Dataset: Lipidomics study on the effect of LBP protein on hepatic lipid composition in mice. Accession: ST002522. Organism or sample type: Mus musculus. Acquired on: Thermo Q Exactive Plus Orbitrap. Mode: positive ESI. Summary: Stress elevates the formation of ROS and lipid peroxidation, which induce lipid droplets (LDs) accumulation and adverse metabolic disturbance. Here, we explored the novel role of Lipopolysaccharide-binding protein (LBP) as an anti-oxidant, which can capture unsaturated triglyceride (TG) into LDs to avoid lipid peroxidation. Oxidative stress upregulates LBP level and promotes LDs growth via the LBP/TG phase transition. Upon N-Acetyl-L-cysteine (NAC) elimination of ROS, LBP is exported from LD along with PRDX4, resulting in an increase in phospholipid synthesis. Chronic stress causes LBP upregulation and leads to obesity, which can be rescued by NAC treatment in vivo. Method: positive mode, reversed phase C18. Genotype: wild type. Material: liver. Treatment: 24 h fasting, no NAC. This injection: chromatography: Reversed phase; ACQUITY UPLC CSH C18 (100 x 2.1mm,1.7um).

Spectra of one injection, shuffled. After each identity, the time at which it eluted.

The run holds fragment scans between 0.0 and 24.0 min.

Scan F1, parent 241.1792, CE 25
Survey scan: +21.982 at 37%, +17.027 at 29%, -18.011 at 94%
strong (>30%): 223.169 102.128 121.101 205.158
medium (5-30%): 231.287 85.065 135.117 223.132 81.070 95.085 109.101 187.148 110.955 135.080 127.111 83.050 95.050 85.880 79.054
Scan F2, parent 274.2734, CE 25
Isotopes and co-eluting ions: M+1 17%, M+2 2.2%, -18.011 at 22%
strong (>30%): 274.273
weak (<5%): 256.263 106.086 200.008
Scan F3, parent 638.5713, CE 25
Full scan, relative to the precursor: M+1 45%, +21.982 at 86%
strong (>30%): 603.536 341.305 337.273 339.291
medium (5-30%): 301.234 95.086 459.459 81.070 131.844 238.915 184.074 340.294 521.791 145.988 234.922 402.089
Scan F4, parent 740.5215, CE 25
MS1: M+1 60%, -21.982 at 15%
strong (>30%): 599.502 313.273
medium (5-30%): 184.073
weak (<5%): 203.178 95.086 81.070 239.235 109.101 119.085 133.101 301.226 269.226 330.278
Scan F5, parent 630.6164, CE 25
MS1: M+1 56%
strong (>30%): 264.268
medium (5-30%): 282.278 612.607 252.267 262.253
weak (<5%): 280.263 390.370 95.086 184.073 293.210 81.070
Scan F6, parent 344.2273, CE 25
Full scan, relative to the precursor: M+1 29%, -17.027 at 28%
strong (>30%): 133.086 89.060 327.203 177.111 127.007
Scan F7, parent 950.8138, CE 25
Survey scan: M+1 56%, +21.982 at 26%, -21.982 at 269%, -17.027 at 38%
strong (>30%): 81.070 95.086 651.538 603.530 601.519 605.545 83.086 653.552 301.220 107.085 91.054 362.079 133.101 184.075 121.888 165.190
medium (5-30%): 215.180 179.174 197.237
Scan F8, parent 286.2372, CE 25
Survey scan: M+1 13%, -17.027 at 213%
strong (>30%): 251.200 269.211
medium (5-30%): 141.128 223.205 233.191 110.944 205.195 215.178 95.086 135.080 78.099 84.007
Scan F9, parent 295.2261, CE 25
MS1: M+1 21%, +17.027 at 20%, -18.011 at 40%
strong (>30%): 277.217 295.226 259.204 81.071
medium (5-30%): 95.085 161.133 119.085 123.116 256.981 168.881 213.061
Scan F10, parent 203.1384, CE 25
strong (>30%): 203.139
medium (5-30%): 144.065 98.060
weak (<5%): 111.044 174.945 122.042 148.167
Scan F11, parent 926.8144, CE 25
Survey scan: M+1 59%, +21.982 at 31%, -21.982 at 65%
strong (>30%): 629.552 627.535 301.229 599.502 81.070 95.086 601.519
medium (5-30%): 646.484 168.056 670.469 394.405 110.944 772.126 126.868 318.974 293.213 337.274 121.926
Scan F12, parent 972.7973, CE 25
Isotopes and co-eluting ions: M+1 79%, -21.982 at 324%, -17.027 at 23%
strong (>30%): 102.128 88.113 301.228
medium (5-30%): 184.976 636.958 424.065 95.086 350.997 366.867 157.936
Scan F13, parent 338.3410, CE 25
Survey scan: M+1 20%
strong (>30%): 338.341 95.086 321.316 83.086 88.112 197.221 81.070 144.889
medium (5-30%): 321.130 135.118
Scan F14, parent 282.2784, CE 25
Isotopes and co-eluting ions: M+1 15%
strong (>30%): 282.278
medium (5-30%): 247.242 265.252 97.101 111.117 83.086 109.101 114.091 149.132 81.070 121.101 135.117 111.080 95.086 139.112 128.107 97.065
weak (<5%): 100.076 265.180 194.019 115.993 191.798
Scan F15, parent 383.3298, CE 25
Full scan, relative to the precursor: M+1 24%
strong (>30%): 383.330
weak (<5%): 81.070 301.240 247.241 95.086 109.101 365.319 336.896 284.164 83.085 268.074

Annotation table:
F1 (241.1792): Ion formula C14H25O3+; adduct and structure open. It comes off at 22.0 min.
Peaks: 223.169 C14H23O2+ loss of H2O; 205.158 C14H21O+ loss of 2 H2O; 187.148 C14H19+ loss of 3 H2O; 135.117 C10H15+ loss of C4H10O3; 127.111 C8H15O+ loss of C6H10O2; 121.101 C9H13+ loss of C5H12O3; 109.101 C8H13+ loss of C6H12O3; 95.085 C7H11+ loss of C7H14O3; 95.050 C6H7O+ loss of C8H18O2; 85.065 C5H9O+ loss of C9H16O2; 83.050 C5H7O+ loss of C9H18O2; 81.070 C6H9+ loss of C8H16O3; 79.054 C6H7+ loss of C8H18O3
F2 (274.2734): Ion formula C16H36NO2+; adduct and structure open. It comes off at 21.6 min.
Candidates, with the chance of each: 30% Palmitic acid, CCCCCCCCCCCCCCCC(=O)O as [M+NH4]+; 7% Lauryldiethanolamine, CCCCCCCCCCCCN(CCO)CCO as [M+H]+; 63% none of these
Peaks: 274.273 precursor; 256.263 C16H34NO+ loss of H2O; 106.086 C4H12NO2+ loss of C12H24
F3 (638.5713): DG 36:2, C39H72O5, [M+NH4]+; diacylglycerol by its class-specific fragments. It comes off at 22.5 min.
Peaks: 603.536 C39H71O4+ loss of H2O + NH3; 459.459 C32H59O+ loss of C7H17NO4; 341.305 C21H41O3+; 339.291 C21H39O3+; 95.086 C7H11+; 81.070 C6H9+
F4 (740.5215): Ion formula C41H75NO8P+; adduct and structure open. Likely class: Glycerophospholipids. It comes off at 21.0 min.
Peaks: 599.502 C39H67O4+ loss of C2H8NO4P; 313.273 C19H37O3+; 95.086 C7H11+
F5 (630.6164): Ion formula C42H80NO2+; adduct and structure open. It comes off at 21.0 min.
Peaks: 612.607 C42H78NO+ loss of H2O; 264.268 C18H34N+; 262.253 C18H32N+
F6 (344.2273): [M+NH4]+ of C14H30O8: heptaethylene glycol, OCCOCCOCCOCCOCCOCCOCCO, or an isomer much like it. It comes off at 22.7 min.
Candidates for C14H30O8 [M+NH4]+, with the chance of each: 47% heptaethylene glycol, OCCOCCOCCOCCOCCOCCOCCO; 53% none of these
Peaks: 327.203 C14H31O8+ loss of NH3; 133.086 C6H13O3+; 89.060 C4H9O2+
F7 (950.8138): triacylglycerol; TG 58:7; C61H104O6; [M+NH4]+. Sum composition; the individual chains are not resolved. It comes off at 21.4 min.
Peaks: 653.552 C43H73O4+; 651.538 C43H71O4+; 601.519 C39H69O4+; 215.180 C16H23+; 133.101 C10H13+; 107.085 C8H11+; 95.086 C7H11+; 91.054 C7H7+; 83.086 C6H11+; 81.070 C6H9+
F8 (286.2372): Likely formula C16H28O3 ([M+NH4]+, ion C16H32NO3+). It comes off at 22.7 min.
Peaks: 269.211 C16H29O3+ loss of NH3; 251.200 C16H27O2+ loss of H2O + NH3; 233.191 C16H25O+ loss of 2 H2O + NH3; 223.205 C15H27O+ loss of CH5NO2; 205.195 C15H25+ loss of CH7NO3; 141.128 C9H17O+ loss of C7H15NO2; 135.080 C9H11O+ loss of C7H21NO2; 95.086 C7H11+ loss of C9H21NO3
F9 (295.2261): Ion formula C18H31O3+; adduct and structure open. It comes off at 21.4 min.
Peaks: 295.226 precursor; 277.217 C18H29O2+ loss of H2O; 161.133 C12H17+ loss of C6H14O3; 123.116 C9H15+ loss of C9H16O3; 119.085 C9H11+ loss of C9H20O3; 95.085 C7H11+; 81.071 C6H9+
F10 (203.1384): Ion formula C9H19N2O3+; adduct and structure open. It comes off at 21.4 min.
Candidates for C9H19N2O3 [M]+, with the chance of each: 13% C[N+](C)(C)CCCC(=O)NCC(=O)O (in silico); 3% C[N+](C)(C)CC(=O)NCCCC(=O)O (in silico); 84% none of these
Peaks: 203.139 precursor; 144.065 C6H10NO3+ loss of C3H9N; 111.044 C6H7O2+ loss of C3H12N2O; 98.060 C5H8NO+ loss of C4H11NO2
F11 (926.8144): Ion formula C59H108NO6+; adduct and structure open. Likely class: Glycerolipids. It comes off at 23.2 min.
Peaks: 629.552 C41H73O4+; 627.535 C41H71O4+; 601.519 C39H69O4+; 599.502 C39H67O4+; 394.405 C26H52NO+; 337.274 C21H37O3+; 293.213 C18H29O3+; 95.086 C7H11+; 81.070 C6H9+
F12 (972.7973): Ion formula C61H107NNaO6+; adduct and structure open. This ion alone may not settle the call. It comes off at 21.2 min.
Peaks: 102.128 C6H16N+; 95.086 C7H11+; 88.113 C5H14N+
F13 (338.3410): Likely formula C22H43NO ([M+H]+, ion C22H44NO+). It comes off at 24.0 min.
Peaks: 338.341 precursor; 321.316 C22H41O+ loss of NH3; 135.118 C10H15+; 95.086 C7H11+; 88.112 C5H14N+; 83.086 C6H11+; 81.070 C6H9+
F14 (282.2784): C18H35NO, [M+H]+: FA 18:1 amide or an isomer (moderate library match). (fatty acid amide). It comes off at 22.7 min.
Peaks: 282.278 precursor; 265.252 C18H33O+ loss of NH3; 247.242 C18H31+ loss of H2O + NH3; 149.132 C11H17+ loss of C7H19NO; 139.112 C9H15O+ loss of C9H21N; 135.117 C10H15+ loss of C8H21NO; 128.107 C7H14NO+ loss of C11H22; 121.101 C9H13+ loss of C9H23NO; 114.091 C6H12NO+ loss of C12H24; 111.117 C8H15+ loss of C10H21NO; 111.080 C7H11O+ loss of C11H25N; 109.101 C8H13+ loss of C10H23NO; 100.076 C5H10NO+ loss of C13H26; 97.101 C7H13+ loss of C11H23NO; 97.065 C6H9O+ loss of C12H27N; 95.086 C7H11+ loss of C11H25NO; 83.086 C6H11+ loss of C12H25NO; 81.070 C6H9+
F15 (383.3298): Ion formula C27H43O+; adduct and structure open. Likely class: Steroids and steroid derivatives. It comes off at 22.3 min.
Candidates, with the chance of each: 28% 3,5-cholestadien-7-one, CC(C)CCCC(C)C1CCC2C3C(=O)C=C4C=CCCC4(C)C3CCC12C as [M+H]+; 13% 7-Oxocholesterol, CC(C)CCCC(C)C1CCC2C3C(=O)C=C4CC(O)CCC4(C)C3CCC12C as [M+H-H2O]+; 7% CC(C)CCCC(C)C1CCC2C3C(C=O)=C4C=CCCC4(C)C3CCC12C as [M+H]+; 5% CC1=C(C#CC2=CCCC3(C)C2CCC3C(C)CCCC(C)C)CC(O)CC1 as [M+H]+; 3% CC(C)CCCC(C)C1CCC2C3CC(=O)C4=CC=CCC4(C)C3CCC12C as [M+H]+; 44% none of these
Peaks: 383.330 precursor; 247.241 C18H31+ loss of C9H12O; 109.101 C8H13+; 95.086 C7H11+; 83.085 C6H11+; 81.070 C6H9+
